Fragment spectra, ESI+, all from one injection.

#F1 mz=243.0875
105.0700,"10" 169.1007,"21" 172.0868,"192"[C10H10N3+ (C2HNO2 lost)] 190.0970,"9" 197.1323,"29" 198.0668,"17"[C11H8N3O+ (CH3NO lost)] 200.0825,"53"[C11H10N3O+ (HNCO lost)] 216.0767,"168"[C11H10N3O2+ (HCN lost)] 225.1638,"32" 243.0873,"999"[precursor]
ID: lumichrome, C12H10N4O2, [M+H]+, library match (level 2). SMILES Cc1cc2nc3[nH]c(=O)[nH]c(=O)c3nc2cc1C No standard was run, so an isomer is possible. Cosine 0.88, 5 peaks. Retention time: 3.2 min.

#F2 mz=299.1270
84.0808,"49" 107.0490,"709"[C7H7O+ (*Cc1cccc(O)c1)] 133.0647,"305"[C9H9O+] 145.0647,"217"[C10H9O+] 161.0591,"207"[C10H9O2+] 187.0753,"420"[C12H11O2+] 239.1066,"158"[C16H15O2+ (C2H4O2 lost)] 263.1060,"999"[C18H15O2+ (2 H2O lost)] 281.1163,"876"[C18H17O3+ (H2O lost)] 299.1273,"106"[precursor]
ID: C18H18O4, seen as [M+H]+. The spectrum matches Enterolactone, O=C1OCC(Cc2cccc(O)c2)C1Cc1cccc(O)c1 (MSI level 2). Class: Lignans, neolignans and related compounds / Furanoid lignans. Retention time: 3.3 min.

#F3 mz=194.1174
58.0655,"190"[C3H8N+] 84.0808,"31"[C5H10N+] 107.0492,"52"[C7H7O+ (C4H9NO lost)] 133.1009,"34"[C10H13+ (CH3NO2 lost)] 135.0438,"650"[C8H7O2+ (C3H9N lost)] 135.1163,"35"[C10H15+ (CHNO2 lost)] 138.0915,"71"[C8H12NO+ (C3H4O lost)] 147.1167,"54" 173.1484,"176" 194.1174,"999"[precursor]
ID: The ion is C11H16NO2+. (p = 1.00). Retention time: 3.3 min.
Candidates for C11H16NO2 [M]+, with the chance of each: (4-carboxyphenyl)methyl-trimethylazanium, C[N+](C)(C)Cc1ccc(C(=O)O)cc1 (0.30) | other (0.70)

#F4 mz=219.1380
81.0700,"99"[C6H9+] 131.0854,"233"[C10H11+ (C4H8O2 lost)] 133.1007,"80"[C10H13+ (C4H6O2 lost)] 145.1012,"117"[C11H13+ (C3H6O2 lost)] 159.1169,"415"[C12H15+ (C2H4O2 lost)] 173.1320,"378"[C13H17+ (CH2O2 lost)] 177.0907,"99"[C11H13O2+ (C3H6 lost)] 191.1435,"83"[C13H19O+ (CO lost)] 201.1276,"107"[C14H17O+ (H2O lost)] 219.1376,"999"[precursor]
ID: The ion is C14H19O2+. (p = 1.00). Retention time: 3.2 min.

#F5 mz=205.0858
91.0542,"20" 131.0854,"41"[C10H11+ (C2H2O3 lost)] 145.0647,"999"[C10H9O+ (C2H4O2 lost)] 145.1009,"41" 159.0803,"194"[C11H11O+ (CH2O2 lost)] 159.1167,"43" 187.0751,"285"[C12H11O2+ (H2O lost)] 187.1480,"21" 205.0856,"285"[precursor]
ID: The ion is C12H13O3+. (p = 1.00). Retention time: 3.3 min.

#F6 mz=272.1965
87.0440,"79"[C4H7O2+] 100.1120,"202"[C6H14N+] 125.1072,"14"[C7H13N2+] 131.0853,"13"[C10H11+] 144.1380,"14"[C8H18NO+] 145.1007,"13"[C11H13+] 228.1707,"13"[C11H22N3O2+ (C2H4O lost)] 254.1862,"197"[C13H24N3O2+ (H2O lost)] 254.2106,"15" 272.1964,"999"[precursor]
ID: Ion formula probably C13H26N3O3+. (p = 0.82). Retention time: 3.2 min.

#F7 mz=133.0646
55.0545,"21" 72.9373,"19" 79.0543,"52"[C6H7+ (C3H2O lost)] 86.0964,"49" 91.0541,"222"[C7H7+ (C2H2O lost)] 105.0698,"766"[C8H9+ (CO lost)] 106.0733,"16" 115.0543,"17" 131.0852,"19" 133.0646,"999"[precursor]
ID: The ion is C9H9O+. (p = 1.00). Retention time: 3.3 min.

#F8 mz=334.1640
107.0492,"410"[C7H7O+] 133.0647,"688"[C9H9O+] 145.0650,"96"[C10H9O+] 187.0759,"335"[C12H11O2+] 205.0868,"192" 239.1076,"93" 263.1072,"232"[C18H15O2+ (H9NO3 lost)] 281.1169,"999"[C18H17O3+ (2 H2O + NH3 lost)] 282.1194,"97" 334.1664,"111"[precursor]
ID: Ion C18H24NO5+, likely [M+NH4]+ of C18H20O5; structure open. (p = 0.96). Retention time: 3.3 min.

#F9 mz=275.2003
81.0700,"384"[C6H9+] 93.0699,"156"[C7H9+] 95.0854,"143"[C7H11+] 105.0700,"305"[C8H9+] 107.0854,"151"[C8H11+] 131.0855,"130"[C10H11+] 133.1013,"258"[C10H13+] 147.1166,"250"[C11H15+] 149.0956,"146"[C10H13O+] 275.2009,"999"[precursor]
ID: Level 4: C18H27O2+. Retention time: 3.3 min.

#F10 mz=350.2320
69.0698,"27"[C5H9+] 84.0809,"117"[C5H10N+] 91.0270,"23" 109.1006,"24"[C8H13+] 141.0763,"27" 162.0928,"34" 271.1161,"27" 288.1954,"148"[C18H26NO2+ (C2H6O2 lost)] 350.2334,"999"[precursor]
ID: The ion is C20H32NO4+. (p = 0.98). Retention time: 3.2 min.

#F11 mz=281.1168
107.0490,"999"[C7H7O+] 133.0646,"266"[C9H9O+] 145.0646,"189"[C10H9O+] 159.0803,"40"[C11H11O+] 161.0595,"243"[C10H9O2+] 187.0751,"386"[C12H11O2+ (C6H6O lost)] 235.1117,"57"[C17H15O+ (CH2O2 lost)] 239.1066,"128"[C16H15O2+ (C2H2O lost)] 263.1061,"381"[C18H15O2+ (H2O lost)] 281.1165,"920"[precursor]
ID: The ion is C18H17O3+. (p = 1.00). Retention time: 3.2 min.

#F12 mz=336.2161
50.0023,"22"[C3N+] 55.0546,"26"[C4H7+] 67.0099,"22" 101.0596,"50"[C5H9O2+] 107.0851,"28"[C8H11+] 218.1534,"293"[C14H20NO+] 236.1643,"52"[C14H22NO2+] 336.2163,"999"[precursor]
ID: The ion is C19H30NO4+. (p = 0.99). Retention time: 3.3 min.

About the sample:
Organism: Mus musculus
Mass spectrometer: Q Exactive
Strain: C57BL/6N
Latitude and longitude as deposited: 42.06 N, 87.67 W
Extract: methanol-water (1:1)
Treatment: BBS (control)
Time: surgery
Sleep: sleep deprivation
Material: stool
Method: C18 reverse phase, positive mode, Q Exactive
Study: ONR Primary - Stool
